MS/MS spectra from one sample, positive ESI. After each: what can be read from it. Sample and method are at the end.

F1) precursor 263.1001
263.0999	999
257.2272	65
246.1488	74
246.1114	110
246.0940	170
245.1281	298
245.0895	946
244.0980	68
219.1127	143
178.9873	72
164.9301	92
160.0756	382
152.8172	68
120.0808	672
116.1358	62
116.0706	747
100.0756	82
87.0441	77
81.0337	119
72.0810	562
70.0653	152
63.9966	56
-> The ion is C11H16N2NaO4+. This ion alone may not settle the call. It comes off at 2.0 min.
Assigned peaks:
70.0653 C4H8N+ loss of C7H8NNaO4
72.0810 C4H10N+ loss of C7H6NNaO4
81.0337 C5H5O+ loss of C6H11N2NaO3
87.0441 C4H7O2+ loss of C7H9N2NaO2
100.0756 C5H10NO+ loss of C6H6NNaO3
116.0706 C5H10NO2+ loss of C6H6NNaO2
120.0808 C8H10N+ loss of C3H6NNaO4
160.0756 C10H10NO+ loss of CH6NNaO3
245.0895 C11H14N2NaO3+ loss of H2O
263.0999 precursor

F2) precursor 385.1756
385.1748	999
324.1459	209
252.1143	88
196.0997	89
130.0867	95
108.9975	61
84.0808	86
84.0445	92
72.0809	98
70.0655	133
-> Tentative composition C21H25N2O5+. It comes off at 2.2 min.
Assigned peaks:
70.0655 C4H8N+
72.0809 C4H10N+
84.0445 C4H6NO+
84.0808 C5H10N+
130.0867 C6H12NO2+
196.0997 C13H12N2+•
252.1143 C17H16O2+•
324.1459 C19H20N2O3+•
385.1748 precursor

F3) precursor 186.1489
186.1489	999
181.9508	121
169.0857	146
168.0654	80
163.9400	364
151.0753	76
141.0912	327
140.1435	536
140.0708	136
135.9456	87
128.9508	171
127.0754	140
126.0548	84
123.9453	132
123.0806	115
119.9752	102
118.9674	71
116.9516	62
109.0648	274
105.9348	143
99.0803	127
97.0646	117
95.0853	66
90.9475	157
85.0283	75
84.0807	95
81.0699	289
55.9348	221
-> Likely formula C10H19NO2 ([M+H]+, ion C10H20NO2+). Class: Carboxylic acids and derivatives. It comes off at 0.8 min.
Assigned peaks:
81.0699 C6H9+ loss of C4H11NO2
84.0807 C5H10N+ loss of C5H10O2
85.0283 C4H5O2+ loss of C6H15N
95.0853 C7H11+ loss of C3H9NO2
97.0646 C6H9O+ loss of C4H11NO
99.0803 C6H11O+ loss of C4H9NO
109.0648 C7H9O+ loss of C3H11NO
123.0806 C8H11O+ loss of C2H9NO
127.0754 C7H11O2+ loss of C3H9N
140.1435 C9H18N+ loss of CH2O2
141.0912 C8H13O2+ loss of C2H7N
186.1489 precursor

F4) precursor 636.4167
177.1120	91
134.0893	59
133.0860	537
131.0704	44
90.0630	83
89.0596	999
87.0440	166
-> Likely formula C28H58O14 ([M+NH4]+, ion C28H62NO14+). It comes off at 2.8 min.
Assigned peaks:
87.0440 C4H7O2+
89.0596 C4H9O2+
131.0704 C6H11O3+
133.0860 C6H13O3+
177.1120 C8H17O4+
Structure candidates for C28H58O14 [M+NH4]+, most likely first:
0.19 CCOCCOCCOCCOCCOCCOCCOCCOCCOCCOCCOCCOCCOCCO
0.13 OCCOCCOCCOCCOCCOCCOCCCCOCCOCCOCCOCCOCCOCCO (in silico)
0.68 not listed

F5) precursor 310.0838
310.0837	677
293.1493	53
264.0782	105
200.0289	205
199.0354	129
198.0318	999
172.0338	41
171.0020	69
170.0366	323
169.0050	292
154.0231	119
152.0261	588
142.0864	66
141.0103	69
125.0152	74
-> Likely formula C15H16ClNO4 ([M+H]+, ion C15H17ClNO4+). It comes off at 2.1 min.
Assigned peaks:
125.0152 C7H6Cl+ loss of C8H11NO4
141.0103 C7H6ClO+ loss of C8H11NO3
142.0864 C7H12NO2+ loss of C8H5ClO2
152.0261 C8H7ClN+ loss of C7H10O4
169.0050 C8H6ClO2+ loss of C7H11NO2
170.0366 C8H9ClNO+ loss of C7H8O3
198.0318 C9H9ClNO2+ loss of C6H8O2
264.0782 C14H15ClNO2+ loss of CH2O2
310.0837 precursor
Structure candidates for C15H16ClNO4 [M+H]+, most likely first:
0.12 O=C(O)CC1=CCCN(C(C(=O)O)c2ccccc2Cl)C1 (in silico)
0.03 O=C(O)CC1=CCN(C(C(=O)O)c2ccccc2Cl)CC1 (in silico)
0.85 not listed

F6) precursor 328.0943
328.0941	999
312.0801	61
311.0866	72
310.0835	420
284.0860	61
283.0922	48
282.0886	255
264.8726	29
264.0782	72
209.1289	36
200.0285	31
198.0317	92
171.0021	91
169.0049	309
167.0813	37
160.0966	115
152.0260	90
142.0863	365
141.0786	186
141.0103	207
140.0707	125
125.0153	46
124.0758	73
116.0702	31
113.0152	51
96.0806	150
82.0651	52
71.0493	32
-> Likely formula C15H18ClNO5 ([M+H]+, ion C15H19ClNO5+). It comes off at 0.9 min.
Assigned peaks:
71.0493 C4H7O+
82.0651 C5H8N+
96.0806 C6H10N+
113.0152 C6H6Cl+
116.0702 C5H10NO2+
124.0758 C7H10NO+
125.0153 C7H6Cl+
140.0707 C7H10NO2+ loss of C8H9ClO3
141.0103 C7H6ClO+ loss of C8H13NO4
142.0863 C7H12NO2+ loss of C8H7ClO3
152.0260 C8H7ClN+ loss of C7H12O5
160.0966 C7H14NO3+ loss of C8H5ClO2
169.0049 C8H6ClO2+ loss of C7H13NO3
198.0317 C9H9ClNO2+ loss of C6H10O3
264.0782 C14H15ClNO2+ loss of CH2O2 + H2O
282.0886 C14H17ClNO3+ loss of CH2O2
310.0835 C15H17ClNO4+ loss of H2O
328.0941 precursor

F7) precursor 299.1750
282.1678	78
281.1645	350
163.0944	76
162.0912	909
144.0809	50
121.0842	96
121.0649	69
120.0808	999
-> The ion is C18H23N2O2+. It comes off at 2.6 min.
Assigned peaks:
120.0808 C8H10N+ loss of C10H13NO2
121.0649 C8H9O+ loss of C10H14N2O
144.0809 C10H10N+ loss of C8H13NO2
162.0912 C10H12NO+ loss of C8H11NO
281.1645 C18H21N2O+ loss of H2O

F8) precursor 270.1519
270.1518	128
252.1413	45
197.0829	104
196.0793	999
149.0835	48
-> Likely formula C14H23NO2S ([M+H]+, ion C14H24NO2S+). It comes off at 2.7 min.
Assigned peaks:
196.0793 C10H14NOS+ loss of C4H10O
252.1413 C14H22NOS+ loss of H2O
270.1518 precursor
Structure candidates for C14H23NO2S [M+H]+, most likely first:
0.13 CSc1cc(C(O)C(C)NC(C)(C)C)ccc1O (in silico)
0.87 not listed

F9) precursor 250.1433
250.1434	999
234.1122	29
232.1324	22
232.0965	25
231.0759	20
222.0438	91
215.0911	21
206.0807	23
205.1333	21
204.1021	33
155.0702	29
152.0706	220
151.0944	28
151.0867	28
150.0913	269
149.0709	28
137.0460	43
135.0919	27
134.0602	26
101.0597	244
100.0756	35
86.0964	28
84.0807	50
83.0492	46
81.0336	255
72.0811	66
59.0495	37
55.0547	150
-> The ion is C14H20NO3+. It comes off at 0.6 min.
Assigned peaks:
55.0547 C4H7+ loss of C10H13NO3
59.0495 C3H7O+ loss of C11H13NO2
72.0811 C4H10N+ loss of C10H10O3
81.0336 C5H5O+ loss of C9H15NO2
83.0492 C5H7O+ loss of C9H13NO2
84.0807 C5H10N+ loss of C9H10O3
86.0964 C5H12N+ loss of C9H8O3
100.0756 C5H10NO+ loss of C9H10O2
101.0597 C5H9O2+ loss of C9H11NO
134.0602 C8H8NO+ loss of C6H12O2
150.0913 C9H12NO+ loss of C5H8O2
152.0706 C8H10NO2+ loss of C6H10O
155.0702 C8H11O3+ loss of C6H9N
204.1021 C12H14NO2+ loss of C2H6O
206.0807 C11H12NO3+ loss of C3H8
232.1324 C14H18NO2+ loss of H2O
234.1122 C13H16NO3+ loss of CH4
250.1434 precursor

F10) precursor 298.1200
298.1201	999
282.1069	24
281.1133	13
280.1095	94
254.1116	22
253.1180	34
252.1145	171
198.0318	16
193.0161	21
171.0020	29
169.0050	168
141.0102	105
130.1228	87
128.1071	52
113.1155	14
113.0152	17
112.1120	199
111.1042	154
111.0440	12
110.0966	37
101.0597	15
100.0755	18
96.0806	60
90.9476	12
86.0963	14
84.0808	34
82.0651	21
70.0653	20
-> Likely formula C15H20ClNO3 ([M+H]+, ion C15H21ClNO3+). It comes off at 2.5 min.
Assigned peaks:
70.0653 C4H8N+
82.0651 C5H8N+
84.0808 C5H10N+
86.0963 C5H12N+
96.0806 C6H10N+
100.0755 C5H10NO+ loss of C10H11ClO2
101.0597 C5H9O2+ loss of C10H12ClNO
110.0966 C7H12N+ loss of C8H9ClO3
111.0440 C6H7O2+ loss of C9H14ClNO
112.1120 C7H14N+ loss of C8H7ClO3
113.0152 C6H6Cl+ loss of C9H15NO3
128.1071 C7H14NO+ loss of C8H7ClO2
130.1228 C7H16NO+ loss of C8H5ClO2
141.0102 C7H6ClO+ loss of C8H15NO2
169.0050 C8H6ClO2+ loss of C7H15NO
198.0318 C9H9ClNO2+ loss of C6H12O
252.1145 C14H19ClNO+ loss of CH2O2
280.1095 C15H19ClNO2+ loss of H2O
298.1201 precursor

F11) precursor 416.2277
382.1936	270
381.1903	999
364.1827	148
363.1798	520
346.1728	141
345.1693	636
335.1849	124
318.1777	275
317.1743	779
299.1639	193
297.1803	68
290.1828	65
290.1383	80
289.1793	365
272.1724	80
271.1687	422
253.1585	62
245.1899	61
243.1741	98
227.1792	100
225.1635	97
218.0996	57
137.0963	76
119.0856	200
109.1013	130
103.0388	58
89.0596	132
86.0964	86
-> Likely formula C20H30O8 ([M+NH4]+, ion C20H34NO8+). It comes off at 2.5 min.
Assigned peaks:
89.0596 C4H9O2+
103.0388 C4H7O3+
109.1013 C8H13+
119.0856 C9H11+
137.0963 C9H13O+
225.1635 C17H21+ loss of C3H13NO8
227.1792 C17H23+ loss of C3H11NO8
243.1741 C17H23O+ loss of C3H11NO7
245.1899 C17H25O+ loss of C3H9NO7
253.1585 C18H21O+ loss of C2H13NO7
271.1687 C18H23O2+ loss of C2H11NO6
289.1793 C18H25O3+ loss of C2H9NO5
299.1639 C19H23O3+ loss of CH11NO5
317.1743 C19H25O4+ loss of CH9NO4
335.1849 C19H27O5+ loss of CH7NO3
345.1693 C20H25O5+ loss of H9NO3
363.1798 C20H27O6+ loss of 2 H2O + NH3
381.1903 C20H29O7+ loss of H2O + NH3

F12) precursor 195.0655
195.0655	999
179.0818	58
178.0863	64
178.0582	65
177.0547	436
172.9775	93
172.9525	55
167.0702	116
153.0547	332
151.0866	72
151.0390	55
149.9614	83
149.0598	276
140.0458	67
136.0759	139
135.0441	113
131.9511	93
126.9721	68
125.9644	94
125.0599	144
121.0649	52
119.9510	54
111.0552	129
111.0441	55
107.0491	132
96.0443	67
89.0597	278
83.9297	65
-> Likely formula C10H10O4 ([M+H]+, ion C10H11O4+). It comes off at 1.0 min.
Assigned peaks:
107.0491 C7H7O+ loss of C3H4O3
111.0441 C6H7O2+ loss of C4H4O2
121.0649 C8H9O+ loss of C2H2O3
125.0599 C7H9O2+ loss of C3H2O2
135.0441 C8H7O2+ loss of C2H4O2
140.0458 C7H8O3+•
149.0598 C9H9O2+ loss of CH2O2
151.0390 C8H7O3+ loss of C2H4O
153.0547 C8H9O3+ loss of C2H2O
167.0702 C9H11O3+ loss of CO
177.0547 C10H9O3+ loss of H2O
195.0655 precursor

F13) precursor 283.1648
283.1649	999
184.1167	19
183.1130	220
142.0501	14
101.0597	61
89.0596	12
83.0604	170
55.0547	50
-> Tentative composition C14H23N2O4+. It comes off at 1.0 min.
Assigned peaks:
55.0547 C4H7+
83.0604 C4H7N2+
101.0597 C5H9O2+ loss of C9H14N2O2
142.0501 C6H8NO3+ loss of C8H15NO
183.1130 C9H15N2O2+ loss of C5H8O2
283.1649 precursor
Structure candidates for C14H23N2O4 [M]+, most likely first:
0.16 Cc1n(CCCCC(=O)O)cc[n+]1CCCCC(=O)O (in silico)
0.84 not listed

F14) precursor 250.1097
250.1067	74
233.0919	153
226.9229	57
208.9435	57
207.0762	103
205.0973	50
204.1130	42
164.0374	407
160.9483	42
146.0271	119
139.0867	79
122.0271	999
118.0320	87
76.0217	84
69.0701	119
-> Likely formula C10H19NO4S ([M+H]+, ion C10H20NO4S+). It comes off at 1.9 min.
Assigned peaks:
69.0701 C5H9+ loss of C5H11NO4S
76.0217 C2H6NS+ loss of C8H14O4
118.0320 C4H8NOS+ loss of C6H12O3
122.0271 C3H8NO2S+ loss of C7H12O2
146.0271 C5H8NO2S+ loss of C5H12O2
164.0374 C5H10NO3S+ loss of C5H10O
Structure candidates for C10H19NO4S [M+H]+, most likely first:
0.17 N-acetylfelinine*, CC(=O)NC(CSC(C)(C)CCO)C(=O)O
0.04 CC(=O)NC(CSCCC(C)(C)O)C(=O)O
0.79 not listed

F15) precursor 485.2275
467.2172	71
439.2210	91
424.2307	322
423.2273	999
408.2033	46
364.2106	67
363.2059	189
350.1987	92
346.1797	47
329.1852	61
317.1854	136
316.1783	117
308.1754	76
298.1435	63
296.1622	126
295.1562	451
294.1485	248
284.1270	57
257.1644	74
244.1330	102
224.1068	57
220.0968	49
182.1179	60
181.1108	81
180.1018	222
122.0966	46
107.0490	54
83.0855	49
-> Not annotated. It comes off at 2.6 min.

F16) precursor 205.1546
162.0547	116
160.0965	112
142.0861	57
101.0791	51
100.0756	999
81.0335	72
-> The ion is C9H21N2O3+. It comes off at 0.6 min.
Assigned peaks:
81.0335 C5H5O+ loss of C4H16N2O2
100.0756 C5H10NO+ loss of C4H11NO2
142.0861 C7H12NO2+ loss of C2H9NO
160.0965 C7H14NO3+ loss of C2H7N

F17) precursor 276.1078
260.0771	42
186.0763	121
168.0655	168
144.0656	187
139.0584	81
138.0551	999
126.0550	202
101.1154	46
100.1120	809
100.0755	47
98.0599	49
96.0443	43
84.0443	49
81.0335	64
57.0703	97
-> The ion is C11H18NO7+. Class: Organooxygen compounds. It comes off at 0.5 min.
Assigned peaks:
57.0703 C4H9+
81.0335 C5H5O+ loss of C6H13NO6
84.0443 C4H6NO+ loss of C7H12O6
96.0443 C5H6NO+ loss of C6H12O6
98.0599 C5H8NO+ loss of C6H10O6
100.0755 C5H10NO+ loss of C6H8O6
100.1120 C6H14N+ loss of C5H4O7
126.0550 C6H8NO2+ loss of C5H10O5
138.0551 C7H8NO2+ loss of C4H10O5
144.0656 C6H10NO3+ loss of C5H8O4
168.0655 C8H10NO3+ loss of C3H8O4
186.0763 C8H12NO4+ loss of C3H6O3
260.0771 C10H14NO7+ loss of CH4

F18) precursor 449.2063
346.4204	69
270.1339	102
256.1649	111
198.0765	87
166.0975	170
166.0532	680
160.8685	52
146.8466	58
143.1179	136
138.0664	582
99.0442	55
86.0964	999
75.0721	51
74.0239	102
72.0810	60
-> Likely formula C18H32N4O7S ([M+H]+, ion C18H33N4O7S+). Class: Polypeptides. It comes off at 2.0 min.
Assigned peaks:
72.0810 C4H10N+
74.0239 C2H4NO2+
86.0964 C5H12N+
99.0442 C5H7O2+
138.0664 C6H8N3O+
143.1179 C7H15N2O+
166.0532 C5H12NO3S+
166.0975 C8H12N3O+
198.0765 C9H12NO4+
256.1649 C12H22N3O3+ loss of C6H11NO4S
270.1339 C13H20NO5+ loss of C5H13N3O2S
Structure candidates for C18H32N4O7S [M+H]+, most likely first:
0.06 CC(=O)NC(C)C(=O)NCC(=O)NC(CC(C)C)C(=O)NC(CCS(C)=O)C(=O)O (in silico)
0.04 CCC(C)C(NC(=O)CNC(=O)C(C)NC(C)=O)C(=O)NC(CCS(C)=O)C(=O)O (in silico)
0.90 not listed

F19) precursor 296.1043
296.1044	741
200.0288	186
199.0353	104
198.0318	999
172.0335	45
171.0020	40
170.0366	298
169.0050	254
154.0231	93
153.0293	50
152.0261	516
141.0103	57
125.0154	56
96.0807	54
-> Likely formula C15H18ClNO3 ([M+H]+, ion C15H19ClNO3+). It comes off at 2.0 min.
Assigned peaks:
96.0807 C6H10N+
125.0154 C7H6Cl+ loss of C8H13NO3
141.0103 C7H6ClO+ loss of C8H13NO2
152.0261 C8H7ClN+ loss of C7H12O3
169.0050 C8H6ClO2+ loss of C7H13NO
170.0366 C8H9ClNO+ loss of C7H10O2
198.0318 C9H9ClNO2+ loss of C6H10O
296.1044 precursor

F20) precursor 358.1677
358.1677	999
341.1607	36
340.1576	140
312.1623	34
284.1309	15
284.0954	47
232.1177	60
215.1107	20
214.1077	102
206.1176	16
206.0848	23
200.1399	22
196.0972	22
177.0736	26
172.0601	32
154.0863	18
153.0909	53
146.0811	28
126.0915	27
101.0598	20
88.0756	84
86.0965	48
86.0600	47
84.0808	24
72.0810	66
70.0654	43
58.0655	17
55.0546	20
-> Level 4: C17H28NO5S+. It comes off at 2.5 min.
Assigned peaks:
55.0546 C4H7+
58.0655 C3H8N+
70.0654 C4H8N+
72.0810 C4H10N+
84.0808 C5H10N+
86.0600 C4H8NO+
86.0965 C5H12N+
88.0756 C4H10NO+
101.0598 C5H9O2+
126.0915 C7H12NO+
146.0811 C6H12NO3+
153.0909 C9H13O2+
154.0863 C8H12NO2+
172.0601 C7H10NO4+ loss of C10H18OS
177.0736 C11H13S+ loss of C6H15NO5
196.0972 C10H14NO3+ loss of C7H14O2S
206.0848 C8H16NO3S+ loss of C9H12O2
206.1176 C12H16NO2+ loss of C5H12O3S
214.1077 C10H16NO4+ loss of C7H12OS
232.1177 C10H18NO5+ loss of C7H10S
284.0954 C13H18NO4S+ loss of C4H10O
284.1309 C14H22NO3S+ loss of C3H6O2
312.1623 C16H26NO3S+ loss of CH2O2
340.1576 C17H26NO4S+ loss of H2O
358.1677 precursor
